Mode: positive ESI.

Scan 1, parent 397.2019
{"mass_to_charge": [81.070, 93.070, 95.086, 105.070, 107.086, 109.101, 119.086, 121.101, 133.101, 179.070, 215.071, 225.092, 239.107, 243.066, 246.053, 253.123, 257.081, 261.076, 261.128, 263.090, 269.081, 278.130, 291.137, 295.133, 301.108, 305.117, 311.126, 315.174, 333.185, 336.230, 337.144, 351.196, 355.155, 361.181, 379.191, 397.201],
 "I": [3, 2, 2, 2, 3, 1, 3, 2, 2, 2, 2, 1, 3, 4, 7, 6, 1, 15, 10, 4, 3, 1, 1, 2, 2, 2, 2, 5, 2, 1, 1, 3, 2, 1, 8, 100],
 "label": ["C6H9+", "C7H9+", "C7H11+", "C8H9+", "C8H11+", "C8H13+", "C9H11+", "C9H13+", "C10H13+", "C10H11O3+", "C13H11O3+", "C15H13O2+", "C16H15O2+", "C14H11O4+", "C13H10O5+•", "C17H17O2+", "C15H13O4+", "C14H13O5+", "C19H17O+", "", "C16H13O4+", "", "", "C19H19O3+", "C17H17O5+ loss of C7H12", "", "", "C23H23O+ loss of CH6O4", "C23H25O2+ loss of CH2O2 + H2O", "", "C21H21O4+ loss of C3H8O", "C23H27O3+ loss of CH2O2", "C21H23O5+ loss of C3H6", "C24H25O3+ loss of 2 H2O", "C24H27O4+ loss of H2O", "C24H29O5+ precursor"]}
Annotation: Precursor ion composition C24H29O5+; no structure assigned. Retention 733 s.

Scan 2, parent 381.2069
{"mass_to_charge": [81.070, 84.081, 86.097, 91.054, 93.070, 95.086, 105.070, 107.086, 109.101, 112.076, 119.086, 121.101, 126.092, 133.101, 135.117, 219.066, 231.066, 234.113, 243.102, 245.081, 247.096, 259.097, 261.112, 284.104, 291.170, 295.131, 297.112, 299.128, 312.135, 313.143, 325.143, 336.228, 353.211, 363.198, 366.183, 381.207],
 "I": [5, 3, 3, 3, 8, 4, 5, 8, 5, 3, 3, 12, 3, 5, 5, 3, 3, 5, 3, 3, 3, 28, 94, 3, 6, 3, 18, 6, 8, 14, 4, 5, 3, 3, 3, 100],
 "label": ["C6H9+", "", "", "", "C7H9+", "C7H11+", "C8H9+", "C8H11+", "C8H13+", "", "", "C9H13+", "", "C10H13+", "C10H15+", "", "", "", "", "", "", "C15H15O4+", "C15H17O4+", "", "", "", "C18H17O4+ loss of C6H12", "C18H19O4+ loss of C6H10", "", "C19H21O4+ loss of C5H8", "", "", "", "", "", "C24H29O4+ precursor"]}
Annotation: Best ion formula, uncertain: C24H29O4+. Retention 774 s.

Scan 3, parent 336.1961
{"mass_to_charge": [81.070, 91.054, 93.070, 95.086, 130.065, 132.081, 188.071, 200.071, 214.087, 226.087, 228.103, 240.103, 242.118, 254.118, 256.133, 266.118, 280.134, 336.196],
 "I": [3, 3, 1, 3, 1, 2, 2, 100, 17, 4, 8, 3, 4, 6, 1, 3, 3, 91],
 "label": ["", "", "", "", "", "", "", "C12H10NO2+", "C13H12NO2+", "", "C14H14NO2+", "", "", "C16H16NO2+ loss of C6H10", "", "", "", "C22H26NO2+ precursor"]}
Annotation: Ion formula C22H26NO2+; adduct and structure open. Retention 762 s.

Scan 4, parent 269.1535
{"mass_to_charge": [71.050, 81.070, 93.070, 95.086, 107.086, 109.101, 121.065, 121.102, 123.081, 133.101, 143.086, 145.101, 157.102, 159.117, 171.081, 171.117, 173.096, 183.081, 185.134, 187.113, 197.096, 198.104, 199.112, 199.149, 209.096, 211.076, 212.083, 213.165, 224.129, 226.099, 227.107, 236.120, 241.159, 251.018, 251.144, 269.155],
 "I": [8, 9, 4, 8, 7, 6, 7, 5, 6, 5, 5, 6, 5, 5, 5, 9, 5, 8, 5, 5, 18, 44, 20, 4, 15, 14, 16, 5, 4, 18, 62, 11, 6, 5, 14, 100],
 "label": ["C4H7O+", "C6H9+", "C7H9+", "C7H11+", "C8H11+", "C8H13+", "C8H9O+", "C9H13+", "C8H11O+", "C10H13+", "C11H11+", "C11H13+", "C12H13+", "C12H15+", "C12H11O+ loss of C6H10O", "C13H15+ loss of C5H6O2", "C12H13O+ loss of C6H8O", "C13H11O+ loss of C5H10O", "C14H17+ loss of C4H4O2", "C13H15O+ loss of C5H6O", "C14H13O+ loss of C4H8O", "C14H14O+•", "C14H15O+ loss of C4H6O", "C15H19+ loss of C3H2O2", "C15H13O+ loss of C3H8O", "C14H11O2+ loss of C4H10", "C14H12O2+•", "C16H21+ loss of C2O2", "", "C15H14O2+•", "C15H15O2+ loss of C3H6", "C17H16O+•", "C17H21O+ loss of CO", "", "C18H19O+ loss of H2O", "C18H21O2+ precursor"]}
Annotation: Ion formula C18H21O2+; adduct and structure open. Retention 775 s.

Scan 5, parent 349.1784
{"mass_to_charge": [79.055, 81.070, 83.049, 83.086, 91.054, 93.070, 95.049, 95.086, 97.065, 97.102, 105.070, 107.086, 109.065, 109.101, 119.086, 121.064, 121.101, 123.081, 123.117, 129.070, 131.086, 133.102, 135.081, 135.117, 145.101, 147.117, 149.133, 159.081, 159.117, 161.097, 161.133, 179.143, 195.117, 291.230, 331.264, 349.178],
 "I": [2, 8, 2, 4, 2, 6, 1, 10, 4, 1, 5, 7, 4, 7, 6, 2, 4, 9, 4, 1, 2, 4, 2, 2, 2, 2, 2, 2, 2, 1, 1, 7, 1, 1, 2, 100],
 "label": ["C6H7+", "C6H9+", "C5H7O+", "C6H11+", "C7H7+", "C7H9+", "C6H7O+", "C7H11+", "C6H9O+", "C7H13+", "C8H9+", "C8H11+", "C7H9O+", "C8H13+", "C9H11+", "C8H9O+", "C9H13+", "C8H11O+", "C9H15+", "C10H9+", "C10H11+", "C10H13+", "C9H11O+", "C10H15+", "C11H13+", "C11H15+", "C11H17+", "C11H11O+", "C12H15+", "C11H13O+", "C12H17+", "C12H19O+", "C15H15+", "", "", "C18H30KO4+ precursor"]}
Annotation: Ion C18H30KO4+; neutral C18H30O4, RDBE 4; structure open. Retention 759 s.

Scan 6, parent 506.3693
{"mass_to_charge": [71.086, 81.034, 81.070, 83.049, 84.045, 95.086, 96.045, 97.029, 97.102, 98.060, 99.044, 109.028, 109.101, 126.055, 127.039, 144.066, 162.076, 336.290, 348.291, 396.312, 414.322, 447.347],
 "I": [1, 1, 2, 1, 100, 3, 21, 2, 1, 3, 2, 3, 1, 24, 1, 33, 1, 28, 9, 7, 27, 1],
 "label": ["", "", "", "", "C4H6NO+", "", "C5H6NO+", "", "", "", "", "", "", "C6H8NO2+", "", "C6H10NO3+", "", "", "", "C23H42NO4+", "C23H44NO5+ loss of C3H8O3", ""]}
Annotation: C26H52NO8+; most likely C26H51NO8 as [M+H]+. No structure assigned. Likely class: Organooxygen compounds. Retention 739 s.

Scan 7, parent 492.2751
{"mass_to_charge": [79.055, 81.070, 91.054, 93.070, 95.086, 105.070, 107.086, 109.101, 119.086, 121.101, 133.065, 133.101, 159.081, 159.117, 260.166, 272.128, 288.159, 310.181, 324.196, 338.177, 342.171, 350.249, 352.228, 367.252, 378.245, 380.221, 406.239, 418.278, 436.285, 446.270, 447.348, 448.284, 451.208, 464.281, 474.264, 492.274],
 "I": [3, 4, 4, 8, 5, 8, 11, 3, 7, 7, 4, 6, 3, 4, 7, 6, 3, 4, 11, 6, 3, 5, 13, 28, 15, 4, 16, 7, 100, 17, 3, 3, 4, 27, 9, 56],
 "label": ["", "C6H9+", "C7H7+", "C7H9+", "C7H11+", "C8H9+", "C8H11+", "", "C9H11+", "C9H13+", "C9H9O+", "C10H13+", "", "C12H15+", "C16H22NO2+", "C16H18NO3+", "", "C20H24NO2+", "C21H26NO2+", "C21H24NO3+", "", "C24H32NO+", "C23H30NO2+", "C24H33NO2+•", "C25H32NO2+", "", "C26H32NO3+ loss of C4H6O2", "", "C28H38NO3+ loss of C2O2", "C29H36NO3+ loss of CH2O2", "", "", "", "C29H38NO4+ loss of CO", "C30H36NO4+ loss of H2O", "C30H38NO5+ precursor"]}
Annotation: Best ion formula, uncertain: C30H38NO5+. Retention 786 s.

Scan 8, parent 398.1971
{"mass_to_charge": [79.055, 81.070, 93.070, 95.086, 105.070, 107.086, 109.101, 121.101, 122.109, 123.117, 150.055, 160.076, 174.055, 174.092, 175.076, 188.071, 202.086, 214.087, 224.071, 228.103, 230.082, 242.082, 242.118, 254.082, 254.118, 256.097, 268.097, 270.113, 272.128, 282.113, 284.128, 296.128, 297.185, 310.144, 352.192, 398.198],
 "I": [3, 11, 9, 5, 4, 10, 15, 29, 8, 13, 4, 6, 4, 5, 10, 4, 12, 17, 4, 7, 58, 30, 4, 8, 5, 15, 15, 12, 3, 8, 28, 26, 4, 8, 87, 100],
 "label": ["", "C6H9+", "C7H9+", "C7H11+", "C8H9+", "C8H11+", "C8H13+", "C9H13+", "", "C9H15+", "C8H8NO2+", "C10H10NO+", "C10H8NO2+", "C11H12NO+", "C11H11O2+", "C11H10NO2+", "C12H12NO2+", "C13H12NO2+", "C14H10NO2+", "C14H14NO2+", "C13H12NO3+", "C14H12NO3+", "C15H16NO2+", "C15H12NO3+", "C16H16NO2+", "C15H14NO3+", "C16H14NO3+", "C16H16NO3+", "", "C17H16NO3+", "C17H18NO3+", "C18H18NO3+", "C20H25O2+", "C19H20NO3+ loss of C4H8O2", "C22H26NO3+ loss of CH2O2", "C23H28NO5+ precursor"]}
Annotation: Best ion formula, uncertain: C23H28NO5+. Retention 721 s.

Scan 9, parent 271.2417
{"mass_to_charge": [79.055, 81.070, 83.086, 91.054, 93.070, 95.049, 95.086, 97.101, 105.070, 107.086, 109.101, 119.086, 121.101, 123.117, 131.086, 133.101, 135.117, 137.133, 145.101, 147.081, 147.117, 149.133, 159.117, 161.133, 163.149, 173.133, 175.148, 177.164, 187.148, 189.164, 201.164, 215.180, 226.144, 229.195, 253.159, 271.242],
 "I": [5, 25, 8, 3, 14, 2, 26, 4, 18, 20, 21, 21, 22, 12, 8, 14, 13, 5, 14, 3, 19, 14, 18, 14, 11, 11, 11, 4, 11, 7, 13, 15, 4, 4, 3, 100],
 "label": ["C6H7+", "C6H9+", "C6H11+", "C7H7+", "C7H9+", "", "C7H11+", "C7H13+", "C8H9+", "C8H11+", "C8H13+", "C9H11+", "C9H13+", "C9H15+", "C10H11+", "C10H13+", "C10H15+", "C10H17+", "C11H13+", "", "C11H15+", "C11H17+", "C12H15+", "C12H17+", "C12H19+", "C13H17+ loss of C7H14", "C13H19+ loss of C7H12", "C13H21+ loss of C7H10", "C14H19+ loss of C6H12", "C14H21+ loss of C6H10", "C15H21+ loss of C5H10", "C16H23+ loss of C4H8", "", "C17H25+ loss of C3H6", "", "C20H31+ precursor"]}
Annotation: Ion formula C20H31+; adduct and structure open. Retention 754 s.

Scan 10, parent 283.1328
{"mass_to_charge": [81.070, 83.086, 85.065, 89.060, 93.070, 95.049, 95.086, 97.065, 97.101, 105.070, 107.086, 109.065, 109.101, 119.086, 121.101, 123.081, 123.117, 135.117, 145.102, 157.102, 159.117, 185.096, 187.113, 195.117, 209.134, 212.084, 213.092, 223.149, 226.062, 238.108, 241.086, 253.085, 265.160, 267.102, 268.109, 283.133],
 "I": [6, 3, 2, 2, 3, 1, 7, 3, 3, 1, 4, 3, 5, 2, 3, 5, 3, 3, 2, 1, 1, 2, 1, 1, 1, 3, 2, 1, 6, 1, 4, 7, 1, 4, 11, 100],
 "label": ["C6H9+", "C6H11+", "C5H9O+", "", "C7H9+", "C6H7O+", "C7H11+", "C6H9O+", "C7H13+", "C8H9+", "C8H11+", "C7H9O+", "C8H13+", "C9H11+", "C9H13+", "C8H11O+", "", "C10H15+", "C11H13+", "C12H13+", "C12H15+", "C13H13O+ loss of C5H6O2", "C13H15O+ loss of C5H4O2", "C15H15+ loss of C3H4O3", "C16H17+ loss of C2H2O3", "C14H12O2+•", "C14H13O2+ loss of C4H6O", "", "C14H10O3+•", "", "C15H13O3+ loss of C3H6", "C16H13O3+ loss of C2H6", "", "C17H15O3+ loss of CH4", "C17H16O3+•", "C18H19O3+ precursor"]}
Annotation: Best ion formula, uncertain: C18H19O3+. Retention 767 s.

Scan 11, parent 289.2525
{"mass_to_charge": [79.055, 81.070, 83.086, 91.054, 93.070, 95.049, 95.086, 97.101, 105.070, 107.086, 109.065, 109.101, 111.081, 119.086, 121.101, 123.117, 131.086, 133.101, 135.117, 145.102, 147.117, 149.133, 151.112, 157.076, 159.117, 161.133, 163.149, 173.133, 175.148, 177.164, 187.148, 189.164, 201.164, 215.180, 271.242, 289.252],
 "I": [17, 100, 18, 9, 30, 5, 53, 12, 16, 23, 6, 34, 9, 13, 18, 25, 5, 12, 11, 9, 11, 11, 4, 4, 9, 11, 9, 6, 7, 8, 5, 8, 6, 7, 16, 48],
 "label": ["C6H7+", "C6H9+", "C6H11+", "C7H7+", "C7H9+", "C6H7O+", "C7H11+", "C7H13+", "C8H9+", "C8H11+", "C7H9O+", "C8H13+", "C7H11O+", "C9H11+", "C9H13+", "C9H15+", "C10H11+", "C10H13+", "C10H15+", "C11H13+", "C11H15+", "C11H17+", "C10H15O+", "", "C12H15+", "C12H17+", "C12H19+", "C13H17+", "C13H19+", "C13H21+", "C14H19+", "C14H21+", "C15H21+ loss of C5H12O", "C16H23+ loss of C4H10O", "C20H31+ loss of H2O", "C20H33O+ precursor"]}
Annotation: Ion formula C20H33O+; adduct and structure open. Retention 754 s.

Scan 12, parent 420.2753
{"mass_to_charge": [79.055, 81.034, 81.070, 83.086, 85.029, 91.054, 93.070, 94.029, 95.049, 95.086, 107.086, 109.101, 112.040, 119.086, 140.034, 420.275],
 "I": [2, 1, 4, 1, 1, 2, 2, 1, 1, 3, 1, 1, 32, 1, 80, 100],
 "label": ["", "", "C6H9+", "", "", "", "", "", "", "", "", "", "C5H6NO2+", "", "C6H6NO3+", "C24H38NO5+ precursor"]}
Annotation: Ion formula C24H38NO5+; adduct and structure open. Retention 726 s.

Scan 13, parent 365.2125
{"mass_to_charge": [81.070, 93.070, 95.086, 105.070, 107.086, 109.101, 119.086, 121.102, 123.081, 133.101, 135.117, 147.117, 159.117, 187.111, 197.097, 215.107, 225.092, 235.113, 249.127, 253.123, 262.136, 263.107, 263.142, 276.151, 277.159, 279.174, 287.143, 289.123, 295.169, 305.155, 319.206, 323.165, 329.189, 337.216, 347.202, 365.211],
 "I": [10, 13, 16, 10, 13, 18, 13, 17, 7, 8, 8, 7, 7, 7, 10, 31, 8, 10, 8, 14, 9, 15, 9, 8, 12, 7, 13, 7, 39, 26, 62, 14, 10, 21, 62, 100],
 "label": ["C6H9+", "C7H9+", "C7H11+", "C8H9+", "C8H11+", "C8H13+", "C9H11+", "C9H13+", "C8H11O+", "C10H13+", "C10H15+", "C11H15+", "C12H15+", "C13H15O+", "C14H13O+", "C14H15O2+", "C15H13O2+", "C17H15O+", "C18H17O+", "C17H17O2+", "C19H18O+•", "C18H15O2+", "", "C20H20O+•", "C20H21O+ loss of C4H8O2", "C20H23O+ loss of C4H6O2", "C21H19O+ loss of C3H10O2", "", "C20H23O2+ loss of C4H6O", "C21H21O2+ loss of C3H8O", "C23H27O+ loss of CH2O2", "C21H23O3+ loss of C3H6", "C24H25O+ loss of 2 H2O", "C23H29O2+ loss of CO", "C24H27O2+ loss of H2O", "C24H29O3+ precursor"]}
Annotation: Best ion formula, uncertain: C24H29O3+. Retention 783 s.

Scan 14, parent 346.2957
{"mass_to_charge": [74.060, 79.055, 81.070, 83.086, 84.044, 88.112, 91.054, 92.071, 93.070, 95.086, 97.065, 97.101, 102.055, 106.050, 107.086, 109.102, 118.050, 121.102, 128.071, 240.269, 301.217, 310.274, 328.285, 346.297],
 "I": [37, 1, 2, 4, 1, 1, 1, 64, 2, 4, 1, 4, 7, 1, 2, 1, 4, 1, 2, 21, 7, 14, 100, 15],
 "label": ["C3H8NO+", "", "", "C6H11+", "", "", "", "C3H10NO2+", "", "", "", "", "C4H8NO2+", "", "", "", "", "", "", "C16H34N+", "", "C19H36NO2+ loss of 2 H2O", "C19H38NO3+ loss of H2O", "C19H40NO4+ precursor"]}
Annotation: C19H40NO4+; most likely C19H39NO4 as [M+H]+. No structure assigned. Retention 761 s.
Candidates for C19H39NO4 [M+H]+, with the chance of each: CCCCCCCCCCCCCCC(O)C(=O)NC(CO)CO (in silico): 0.16; other: 0.84

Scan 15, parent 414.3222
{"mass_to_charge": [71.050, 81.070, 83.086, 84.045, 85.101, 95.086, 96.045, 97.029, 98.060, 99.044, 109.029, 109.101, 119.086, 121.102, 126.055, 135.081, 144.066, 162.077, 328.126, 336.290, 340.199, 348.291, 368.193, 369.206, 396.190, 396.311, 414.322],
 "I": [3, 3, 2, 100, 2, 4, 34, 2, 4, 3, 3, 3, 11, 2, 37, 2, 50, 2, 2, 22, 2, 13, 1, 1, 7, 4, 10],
 "label": ["", "", "", "C4H6NO+", "", "", "C5H6NO+", "", "", "", "", "", "C9H11+", "", "C6H8NO2+", "", "C6H10NO3+", "", "", "C21H38NO2+ loss of C2H6O3", "", "C22H38NO2+ loss of CH6O3", "", "", "", "C23H42NO4+ loss of H2O", "C23H44NO5+ precursor"]}
Annotation: Ion formula C23H44NO5+; adduct and structure open. Likely class: Organooxygen compounds. Retention 740 s.

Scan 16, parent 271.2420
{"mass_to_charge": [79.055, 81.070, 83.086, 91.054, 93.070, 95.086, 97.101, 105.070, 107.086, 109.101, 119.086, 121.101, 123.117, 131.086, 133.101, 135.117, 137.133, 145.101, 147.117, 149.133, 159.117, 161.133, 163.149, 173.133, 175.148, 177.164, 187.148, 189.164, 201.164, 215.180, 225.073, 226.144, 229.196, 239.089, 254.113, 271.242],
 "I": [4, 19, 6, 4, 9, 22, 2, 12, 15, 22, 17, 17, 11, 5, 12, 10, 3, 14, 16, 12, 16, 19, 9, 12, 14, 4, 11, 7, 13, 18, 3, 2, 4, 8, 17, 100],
 "label": ["C6H7+", "C6H9+", "C6H11+", "C7H7+", "C7H9+", "C7H11+", "C7H13+", "C8H9+", "C8H11+", "C8H13+", "C9H11+", "C9H13+", "C9H15+", "C10H11+", "C10H13+", "C10H15+", "C10H17+", "C11H13+", "C11H15+", "C11H17+", "C12H15+", "C12H17+", "C12H19+", "C13H17+ loss of C7H14", "C13H19+ loss of C7H12", "C13H21+ loss of C7H10", "C14H19+ loss of C6H12", "C14H21+ loss of C6H10", "C15H21+ loss of C5H10", "C16H23+ loss of C4H8", "", "", "C17H25+ loss of C3H6", "", "", "C20H31+ precursor"]}
Annotation: Ion formula C20H31+; adduct and structure open. Retention 733 s.

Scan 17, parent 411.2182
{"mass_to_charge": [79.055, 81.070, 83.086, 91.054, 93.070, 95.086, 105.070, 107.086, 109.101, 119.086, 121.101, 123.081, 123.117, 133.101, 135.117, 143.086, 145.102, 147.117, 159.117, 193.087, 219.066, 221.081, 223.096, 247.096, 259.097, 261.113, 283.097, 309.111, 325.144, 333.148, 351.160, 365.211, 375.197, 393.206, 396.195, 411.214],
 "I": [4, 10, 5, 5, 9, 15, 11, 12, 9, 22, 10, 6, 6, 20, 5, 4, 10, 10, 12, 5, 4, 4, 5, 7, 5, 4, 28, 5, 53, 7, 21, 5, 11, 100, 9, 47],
 "label": ["C6H7+", "C6H9+", "C6H11+", "C7H7+", "C7H9+", "C7H11+", "C8H9+", "C8H11+", "C8H13+", "C9H11+", "C9H13+", "C8H11O+", "C9H15+", "C10H13+", "C10H15+", "C11H11+", "C11H13+", "C11H15+", "C12H15+", "C11H13O3+", "C12H11O4+", "C12H13O4+", "", "C14H15O4+", "C15H15O4+", "C15H17O4+", "C17H15O4+", "", "C20H21O4+ loss of C5H10O", "C22H21O3+ loss of C3H10O2", "C22H23O4+ loss of C3H8O", "C24H29O3+ loss of CH2O2", "C25H27O3+ loss of 2 H2O", "C25H29O4+ loss of H2O", "", "C25H31O5+ precursor"]}
Annotation: Best ion formula, uncertain: C25H31O5+. Retention 763 s.

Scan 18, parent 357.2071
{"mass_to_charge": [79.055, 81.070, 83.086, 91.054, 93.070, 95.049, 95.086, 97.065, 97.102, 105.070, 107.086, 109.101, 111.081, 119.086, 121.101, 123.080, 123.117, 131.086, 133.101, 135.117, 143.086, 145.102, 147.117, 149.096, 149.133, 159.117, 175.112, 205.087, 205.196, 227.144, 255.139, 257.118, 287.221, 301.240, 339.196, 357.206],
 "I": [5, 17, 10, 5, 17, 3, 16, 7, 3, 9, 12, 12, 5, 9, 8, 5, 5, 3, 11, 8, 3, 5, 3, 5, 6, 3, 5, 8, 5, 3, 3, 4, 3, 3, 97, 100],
 "label": ["C6H7+", "C6H9+", "C6H11+", "C7H7+", "C7H9+", "", "C7H11+", "C6H9O+", "", "C8H9+", "C8H11+", "C8H13+", "C7H11O+", "C9H11+", "C9H13+", "C8H11O+", "C9H15+", "", "C10H13+", "C10H15+", "", "C11H13+", "", "C10H13O+", "C11H17+", "", "C12H15O+", "C12H13O3+", "C15H25+", "", "", "C16H17O3+", "", "", "C22H27O3+ loss of H2O", "C22H29O4+ precursor"]}
Annotation: Level 4: C22H29O4+. Retention 743 s.

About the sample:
Source given for the study: Solanum lycopersicum
Acquired on: Q Exactive
Sample: material: soil; extract: methanol-water (1:1); method: Scherzo column, positive ESI, Q Exactive
Data set: Tomato Endophyte Positive Mode
Accession: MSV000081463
